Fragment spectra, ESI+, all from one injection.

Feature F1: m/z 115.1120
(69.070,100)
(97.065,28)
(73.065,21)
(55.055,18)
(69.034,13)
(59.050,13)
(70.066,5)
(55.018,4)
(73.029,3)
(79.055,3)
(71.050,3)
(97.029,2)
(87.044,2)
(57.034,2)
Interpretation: C7H15O+; most likely C7H14O as [M+H]+. No structure assigned. Class: Organooxygen compounds. It comes off at 12 s.
Peak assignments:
  55.055 C4H7+
  59.050 C3H7O+
  69.070 C5H9+
  73.065 C4H9O+

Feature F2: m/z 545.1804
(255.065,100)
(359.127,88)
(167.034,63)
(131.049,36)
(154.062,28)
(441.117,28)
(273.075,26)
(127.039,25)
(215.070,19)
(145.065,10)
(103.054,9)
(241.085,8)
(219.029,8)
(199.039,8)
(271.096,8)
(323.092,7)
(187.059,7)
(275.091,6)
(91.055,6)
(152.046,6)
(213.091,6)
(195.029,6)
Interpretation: C31H29O9+; most likely C31H28O9 as [M+H]+. No structure assigned. It comes off at 366 s.
Peak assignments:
  91.055 C7H7+
  103.054 C8H7+
  127.039 C6H7O3+
  131.049 C9H7O+
  145.065 C10H9O+
  154.062 C8H10O3+•
  167.034 C8H7O4+
  187.059 C8H11O5+
  195.029 C9H7O5+
  199.039 C12H7O3+
  213.091 C14H13O2+
  215.070 C13H11O3+
  219.029 C11H7O5+
  241.085 C15H13O3+
  255.065 C15H11O4+
  271.096 C16H15O4+
  273.075 C15H13O5+
  275.091 C15H15O5+
  323.092 C19H15O5+
  359.127 C23H19O4+
  441.117 C23H21O9+

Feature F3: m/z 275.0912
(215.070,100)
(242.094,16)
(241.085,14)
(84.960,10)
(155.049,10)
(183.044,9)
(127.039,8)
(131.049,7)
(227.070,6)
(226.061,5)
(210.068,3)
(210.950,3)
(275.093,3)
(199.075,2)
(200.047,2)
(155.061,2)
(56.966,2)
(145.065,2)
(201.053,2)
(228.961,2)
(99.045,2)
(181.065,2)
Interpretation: Best ion formula, uncertain: C15H15O5+. It comes off at 383 s.
Peak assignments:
  127.039 C6H7O3+
  131.049 C9H7O+
  155.049 C11H7O+
  183.044 C12H7O2+
  215.070 C13H11O3+
  227.070 C14H11O3+
  275.093 C15H15O5+ (precursor)

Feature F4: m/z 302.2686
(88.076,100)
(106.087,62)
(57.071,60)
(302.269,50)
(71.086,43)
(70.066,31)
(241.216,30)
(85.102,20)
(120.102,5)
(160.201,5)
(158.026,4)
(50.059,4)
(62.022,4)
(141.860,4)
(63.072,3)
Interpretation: C17H36NO3+; most likely C17H35NO3 as [M+H]+. No structure assigned. Class: Fatty Acyls. It comes off at 348 s.
Ranked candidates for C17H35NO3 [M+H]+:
  N,N-bis(2-hydroxyethyl)tridecanamide, CCCCCCCCCCCCC(=O)N(CCO)CCO 0.16
  other 0.84
Peak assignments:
  57.071 C4H9+
  70.066 C4H8N+
  71.086 C5H11+
  85.102 C6H13+
  88.076 C4H10NO+
  106.087 C4H12NO2+
  120.102 C5H14NO2+
  241.216 C15H29O2+
  302.269 C17H36NO3+ (precursor)

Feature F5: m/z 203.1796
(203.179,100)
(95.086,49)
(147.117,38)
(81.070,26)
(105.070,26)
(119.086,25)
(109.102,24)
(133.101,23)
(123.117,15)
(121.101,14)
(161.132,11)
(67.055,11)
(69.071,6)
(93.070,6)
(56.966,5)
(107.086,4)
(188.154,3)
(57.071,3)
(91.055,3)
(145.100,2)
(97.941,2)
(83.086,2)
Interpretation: Ion formula C15H23+; adduct and structure open. It comes off at 353 s.
Peak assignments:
  57.071 C4H9+
  67.055 C5H7+
  69.071 C5H9+
  81.070 C6H9+
  83.086 C6H11+
  91.055 C7H7+
  93.070 C7H9+
  95.086 C7H11+
  105.070 C8H9+
  107.086 C8H11+
  109.102 C8H13+
  119.086 C9H11+
  121.101 C9H13+
  123.117 C9H15+
  133.101 C10H13+
  147.117 C11H15+
  161.132 C12H17+
  203.179 C15H23+ (precursor)

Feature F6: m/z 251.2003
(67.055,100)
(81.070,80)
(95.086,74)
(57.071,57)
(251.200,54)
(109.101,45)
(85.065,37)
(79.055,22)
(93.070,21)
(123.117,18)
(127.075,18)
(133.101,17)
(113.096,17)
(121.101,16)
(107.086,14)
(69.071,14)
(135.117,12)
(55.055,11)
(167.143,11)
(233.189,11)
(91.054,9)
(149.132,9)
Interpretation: Ion formula C16H27O2+; adduct and structure open. It comes off at 369 s.
Peak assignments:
  55.055 C4H7+
  57.071 C4H9+
  67.055 C5H7+
  69.071 C5H9+
  79.055 C6H7+
  81.070 C6H9+
  85.065 C5H9O+
  91.054 C7H7+
  93.070 C7H9+
  95.086 C7H11+
  107.086 C8H11+
  109.101 C8H13+
  113.096 C7H13O+
  121.101 C9H13+
  123.117 C9H15+
  127.075 C7H11O2+
  133.101 C10H13+
  135.117 C10H15+
  149.132 C11H17+
  167.143 C11H19O+
  233.189 C16H25O+
  251.200 C16H27O2+ (precursor)

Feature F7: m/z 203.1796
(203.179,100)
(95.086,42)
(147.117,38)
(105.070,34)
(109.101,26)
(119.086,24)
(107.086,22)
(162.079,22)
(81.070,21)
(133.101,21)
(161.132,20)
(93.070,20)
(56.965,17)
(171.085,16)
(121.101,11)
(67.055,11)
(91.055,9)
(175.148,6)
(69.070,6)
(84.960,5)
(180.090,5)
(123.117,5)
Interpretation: Ion formula C15H23+; adduct and structure open. It comes off at 288 s.
Peak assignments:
  67.055 C5H7+
  69.070 C5H9+
  81.070 C6H9+
  91.055 C7H7+
  93.070 C7H9+
  95.086 C7H11+
  105.070 C8H9+
  107.086 C8H11+
  109.101 C8H13+
  119.086 C9H11+
  121.101 C9H13+
  123.117 C9H15+
  133.101 C10H13+
  147.117 C11H15+
  161.132 C12H17+
  175.148 C13H19+
  203.179 C15H23+ (precursor)

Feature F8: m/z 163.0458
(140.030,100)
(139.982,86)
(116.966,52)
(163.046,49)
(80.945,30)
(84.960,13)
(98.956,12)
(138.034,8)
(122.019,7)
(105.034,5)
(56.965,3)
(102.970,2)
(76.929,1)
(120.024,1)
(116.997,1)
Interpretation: Unassigned. It comes off at 191 s.

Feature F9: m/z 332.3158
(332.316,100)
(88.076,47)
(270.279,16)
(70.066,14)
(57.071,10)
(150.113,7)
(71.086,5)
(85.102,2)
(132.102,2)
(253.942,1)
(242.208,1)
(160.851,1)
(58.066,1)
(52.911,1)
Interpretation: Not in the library, but it fragments like 2,2'-(Tetradecylimino)diethanol (CCCCCCCCCCCCCCN(CCO)CCO) offset by +30.0106 = +CH2O. Formula C19H41NO3, [M+H]+. The formula is firmer than the structure. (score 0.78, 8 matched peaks). It comes off at 323 s.
Peak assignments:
  57.071 C4H9+
  58.066 C3H8N+
  70.066 C4H8N+
  71.086 C5H11+
  85.102 C6H13+
  88.076 C4H10NO+
  132.102 C6H14NO2+
  270.279 C17H36NO+
  332.316 C19H42NO3+ (precursor)

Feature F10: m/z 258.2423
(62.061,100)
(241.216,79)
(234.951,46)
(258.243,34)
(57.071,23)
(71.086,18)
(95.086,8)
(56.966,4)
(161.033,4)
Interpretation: N-acylethanolamine; NAE 13:0; C15H31NO2; [M+H]+. It comes off at 345 s.
Peak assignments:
  57.071 C4H9+
  62.061 C2H8NO+
  71.086 C5H11+
  95.086 C7H11+
  241.216 C15H29O2+
  258.243 C15H32NO2+ (precursor)

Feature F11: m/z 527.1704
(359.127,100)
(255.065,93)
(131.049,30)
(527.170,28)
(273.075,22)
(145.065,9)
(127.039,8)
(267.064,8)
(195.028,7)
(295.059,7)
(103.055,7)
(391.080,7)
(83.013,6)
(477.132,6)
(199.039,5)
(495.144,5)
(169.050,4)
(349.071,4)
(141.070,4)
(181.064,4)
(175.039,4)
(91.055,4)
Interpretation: Ion formula C31H27O8+; adduct and structure open. Another ion of the same compound would help confirm this. It comes off at 366 s.
Peak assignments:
  83.013 C4H3O2+
  103.055 C8H7+
  127.039 C6H7O3+
  131.049 C9H7O+
  141.070 C11H9+
  145.065 C10H9O+
  169.050 C8H9O4+
  195.028 C9H7O5+
  199.039 C12H7O3+
  255.065 C15H11O4+
  273.075 C15H13O5+
  295.059 C17H11O5+
  349.071 C20H13O6+
  359.127 C23H19O4+
  495.144 C30H23O7+
  527.170 C31H27O8+ (precursor)

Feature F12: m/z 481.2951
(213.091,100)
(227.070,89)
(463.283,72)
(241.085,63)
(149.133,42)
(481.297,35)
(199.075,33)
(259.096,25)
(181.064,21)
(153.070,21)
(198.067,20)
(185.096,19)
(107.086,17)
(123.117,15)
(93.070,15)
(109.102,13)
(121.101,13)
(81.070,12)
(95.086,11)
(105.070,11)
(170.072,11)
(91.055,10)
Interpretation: Ion formula C30H41O5+; adduct and structure open. It comes off at 335 s.
Peak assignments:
  81.070 C6H9+
  91.055 C7H7+
  93.070 C7H9+
  95.086 C7H11+
  105.070 C8H9+
  107.086 C8H11+
  109.102 C8H13+
  121.101 C9H13+
  123.117 C9H15+
  149.133 C11H17+
  153.070 C12H9+
  170.072 C12H10O+•
  181.064 C13H9O+
  185.096 C13H13O+
  198.067 C13H10O2+•
  199.075 C13H11O2+
  213.091 C14H13O2+
  227.070 C14H11O3+
  241.085 C15H13O3+
  463.283 C30H39O4+
  481.297 C30H41O5+ (precursor)

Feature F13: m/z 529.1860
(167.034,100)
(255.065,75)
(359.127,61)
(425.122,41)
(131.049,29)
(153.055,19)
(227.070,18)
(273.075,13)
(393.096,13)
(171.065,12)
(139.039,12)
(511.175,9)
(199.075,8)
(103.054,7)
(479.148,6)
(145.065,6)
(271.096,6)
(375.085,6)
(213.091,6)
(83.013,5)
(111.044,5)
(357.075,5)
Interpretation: C31H29O8+; most likely C31H28O8 as [M+H]+. No structure assigned. It comes off at 361 s.
Peak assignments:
  83.013 C4H3O2+
  103.054 C8H7+
  111.044 C6H7O2+
  131.049 C9H7O+
  139.039 C7H7O3+
  145.065 C10H9O+
  153.055 C8H9O3+
  167.034 C8H7O4+
  171.065 C8H11O4+
  199.075 C13H11O2+
  213.091 C14H13O2+
  227.070 C14H11O3+
  255.065 C15H11O4+
  357.075 C22H13O5+
  359.127 C23H19O4+
  393.096 C22H17O7+
  425.122 C23H21O8+
  479.148 C30H23O6+
  511.175 C31H27O7+

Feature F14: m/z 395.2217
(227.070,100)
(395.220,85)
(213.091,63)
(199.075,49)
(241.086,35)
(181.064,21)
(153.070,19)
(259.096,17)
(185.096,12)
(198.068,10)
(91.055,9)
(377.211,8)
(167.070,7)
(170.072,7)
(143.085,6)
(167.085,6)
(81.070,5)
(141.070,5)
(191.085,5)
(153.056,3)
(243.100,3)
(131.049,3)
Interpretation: Ion formula C25H31O4+; adduct and structure open. It comes off at 380 s.
Peak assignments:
  81.070 C6H9+
  91.055 C7H7+
  141.070 C11H9+
  143.085 C11H11+
  153.070 C12H9+
  167.070 C9H11O3+
  167.085 C13H11+
  181.064 C13H9O+
  185.096 C13H13O+
  191.085 C15H11+
  199.075 C13H11O2+
  213.091 C14H13O2+
  227.070 C14H11O3+
  241.086 C15H13O3+
  259.096 C15H15O4+
  377.211 C25H29O3+
  395.220 C25H31O4+ (precursor)

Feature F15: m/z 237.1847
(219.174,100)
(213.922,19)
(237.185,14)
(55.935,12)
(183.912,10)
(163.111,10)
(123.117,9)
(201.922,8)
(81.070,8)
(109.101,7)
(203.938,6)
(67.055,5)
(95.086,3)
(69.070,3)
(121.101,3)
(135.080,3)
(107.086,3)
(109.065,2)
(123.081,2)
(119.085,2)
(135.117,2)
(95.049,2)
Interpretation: Ion formula C15H25O2+; adduct and structure open. It comes off at 256 s.
Peak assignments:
  67.055 C5H7+
  81.070 C6H9+
  109.101 C8H13+
  123.117 C9H15+
  163.111 C11H15O+
  219.174 C15H23O+
  237.185 C15H25O2+ (precursor)

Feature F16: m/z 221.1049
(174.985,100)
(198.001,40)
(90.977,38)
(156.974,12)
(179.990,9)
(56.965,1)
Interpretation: Not annotated. It comes off at 193 s.

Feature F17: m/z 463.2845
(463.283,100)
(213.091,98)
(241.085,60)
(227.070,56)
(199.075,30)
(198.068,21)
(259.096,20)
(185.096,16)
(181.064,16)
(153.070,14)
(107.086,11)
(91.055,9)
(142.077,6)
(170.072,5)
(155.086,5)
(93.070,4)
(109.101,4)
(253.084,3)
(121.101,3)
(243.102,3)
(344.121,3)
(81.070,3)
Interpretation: Ion formula C30H39O4+; adduct and structure open. Another ion of the same compound would help confirm this. It comes off at 331 s.
Peak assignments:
  91.055 C7H7+
  93.070 C7H9+
  107.086 C8H11+
  153.070 C12H9+
  155.086 C12H11+
  181.064 C13H9O+
  185.096 C13H13O+
  198.068 C13H10O2+•
  199.075 C13H11O2+
  213.091 C14H13O2+
  227.070 C14H11O3+
  241.085 C15H13O3+
  463.283 C30H39O4+ (precursor)

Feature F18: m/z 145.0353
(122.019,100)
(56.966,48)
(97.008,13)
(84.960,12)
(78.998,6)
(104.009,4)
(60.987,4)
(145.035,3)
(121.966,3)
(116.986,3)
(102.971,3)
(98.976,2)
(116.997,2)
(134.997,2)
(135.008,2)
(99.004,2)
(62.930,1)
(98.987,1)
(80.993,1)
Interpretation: No annotation. It comes off at 50 s.

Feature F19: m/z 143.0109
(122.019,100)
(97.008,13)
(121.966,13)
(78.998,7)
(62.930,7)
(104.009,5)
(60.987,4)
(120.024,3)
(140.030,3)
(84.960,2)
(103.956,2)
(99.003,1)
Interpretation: Not annotated. It comes off at 362 s.

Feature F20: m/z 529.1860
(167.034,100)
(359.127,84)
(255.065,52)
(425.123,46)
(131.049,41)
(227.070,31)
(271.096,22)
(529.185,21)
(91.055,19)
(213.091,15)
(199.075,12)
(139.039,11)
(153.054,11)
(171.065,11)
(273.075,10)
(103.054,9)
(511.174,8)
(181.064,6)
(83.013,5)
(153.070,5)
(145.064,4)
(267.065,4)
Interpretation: C31H29O8+; most likely C31H28O8 as [M+H]+. No structure assigned. It comes off at 388 s.
Peak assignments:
  83.013 C4H3O2+
  91.055 C7H7+
  103.054 C8H7+
  131.049 C9H7O+
  139.039 C7H7O3+
  145.064 C10H9O+
  153.054 C8H9O3+
  153.070 C12H9+
  167.034 C8H7O4+
  171.065 C8H11O4+
  181.064 C13H9O+
  199.075 C13H11O2+
  213.091 C14H13O2+
  227.070 C14H11O3+
  255.065 C15H11O4+
  271.096 C16H15O4+
  359.127 C23H19O4+
  425.123 C23H21O8+
  511.174 C31H27O7+
  529.185 C31H29O8+ (precursor)

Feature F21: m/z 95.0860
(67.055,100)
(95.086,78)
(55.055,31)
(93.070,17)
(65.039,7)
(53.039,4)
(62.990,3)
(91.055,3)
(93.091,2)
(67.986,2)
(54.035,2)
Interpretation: Ion formula C7H11+; adduct and structure open. It comes off at 12 s.
Ranked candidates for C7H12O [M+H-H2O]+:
  2E,4Z-Heptadien-1-ol, CCC=CC=CCO 0.13
  other 0.87
Peak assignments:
  55.055 C4H7+
  65.039 C5H5+
  67.055 C5H7+
  95.086 C7H11+ (precursor)

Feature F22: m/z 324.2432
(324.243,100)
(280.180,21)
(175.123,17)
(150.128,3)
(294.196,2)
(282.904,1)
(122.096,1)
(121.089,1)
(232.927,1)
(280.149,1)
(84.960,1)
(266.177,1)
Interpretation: Ion formula C21H30N3+; adduct and structure open. Class: Benzene and substituted derivatives. It comes off at 326 s.
Peak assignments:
  122.096 C8H12N+
  150.128 C10H16N+
  175.123 C11H15N2+
  280.180 C18H22N3+
  294.196 C19H24N3+
  324.243 C21H30N3+ (precursor)

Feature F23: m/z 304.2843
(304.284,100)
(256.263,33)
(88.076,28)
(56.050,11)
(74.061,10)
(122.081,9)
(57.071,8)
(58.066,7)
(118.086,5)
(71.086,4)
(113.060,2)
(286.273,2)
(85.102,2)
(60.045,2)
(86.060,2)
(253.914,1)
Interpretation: Ion formula C17H38NO3+; adduct and structure open. It comes off at 331 s.
Peak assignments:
  56.050 C3H6N+
  57.071 C4H9+
  58.066 C3H8N+
  60.045 C2H6NO+
  71.086 C5H11+
  74.061 C3H8NO+
  85.102 C6H13+
  86.060 C4H8NO+
  88.076 C4H10NO+
  113.060 C6H9O2+
  118.086 C5H12NO2+
  122.081 C4H12NO3+
  256.263 C16H34NO+
  286.273 C17H36NO2+
  304.284 C17H38NO3+ (precursor)

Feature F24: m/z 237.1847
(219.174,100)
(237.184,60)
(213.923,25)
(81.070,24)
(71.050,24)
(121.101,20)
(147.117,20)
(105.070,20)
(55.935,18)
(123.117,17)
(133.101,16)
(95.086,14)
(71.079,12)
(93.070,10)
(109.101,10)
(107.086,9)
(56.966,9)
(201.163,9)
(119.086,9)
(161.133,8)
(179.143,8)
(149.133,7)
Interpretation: C15H25O2+; most likely C15H24O2 as [M+H]+. No structure assigned. It comes off at 361 s.
Peak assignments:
  71.050 C4H7O+
  81.070 C6H9+
  93.070 C7H9+
  95.086 C7H11+
  105.070 C8H9+
  107.086 C8H11+
  109.101 C8H13+
  119.086 C9H11+
  121.101 C9H13+
  123.117 C9H15+
  133.101 C10H13+
  147.117 C11H15+
  149.133 C11H17+
  161.133 C12H17+
  179.143 C12H19O+
  201.163 C15H21+
  219.174 C15H23O+
  237.184 C15H25O2+ (precursor)

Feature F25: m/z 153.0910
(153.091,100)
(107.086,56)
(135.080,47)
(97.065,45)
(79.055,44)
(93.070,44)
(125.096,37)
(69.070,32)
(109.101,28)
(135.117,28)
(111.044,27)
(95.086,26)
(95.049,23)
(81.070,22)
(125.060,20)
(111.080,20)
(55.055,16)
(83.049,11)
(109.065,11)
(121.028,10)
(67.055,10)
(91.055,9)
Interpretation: C9H13O2+; most likely C9H12O2 as [M+H]+. No structure assigned. It comes off at 7 s.
Ranked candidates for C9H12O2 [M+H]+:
  2-Propenyl 2,4-hexadienoate, C=CCOC(=O)C=CC=CC 0.07
  [(2Z,4Z)-hepta-2,4,6-trienyl] acetate, C=CC=CC=CCOC(C)=O 0.04
  other 0.89
Peak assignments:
  55.055 C4H7+
  67.055 C5H7+
  69.070 C5H9+
  79.055 C6H7+
  81.070 C6H9+
  83.049 C5H7O+
  91.055 C7H7+
  93.070 C7H9+
  95.049 C6H7O+
  95.086 C7H11+
  97.065 C6H9O+
  107.086 C8H11+
  109.065 C7H9O+
  109.101 C8H13+
  111.044 C6H7O2+
  111.080 C7H11O+
  125.060 C7H9O2+
  125.096 C8H13O+
  135.080 C9H11O+
  153.091 C9H13O2+ (precursor)

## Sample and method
MS platform: Q Exactive Plus
Method: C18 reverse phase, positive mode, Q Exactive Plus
State: CA
Setting: city: Ladera Ranch
Material: backyard soil
Extract: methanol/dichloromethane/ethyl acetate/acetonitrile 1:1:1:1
Data set: Universtiy of Oklahoma USA soils 2019
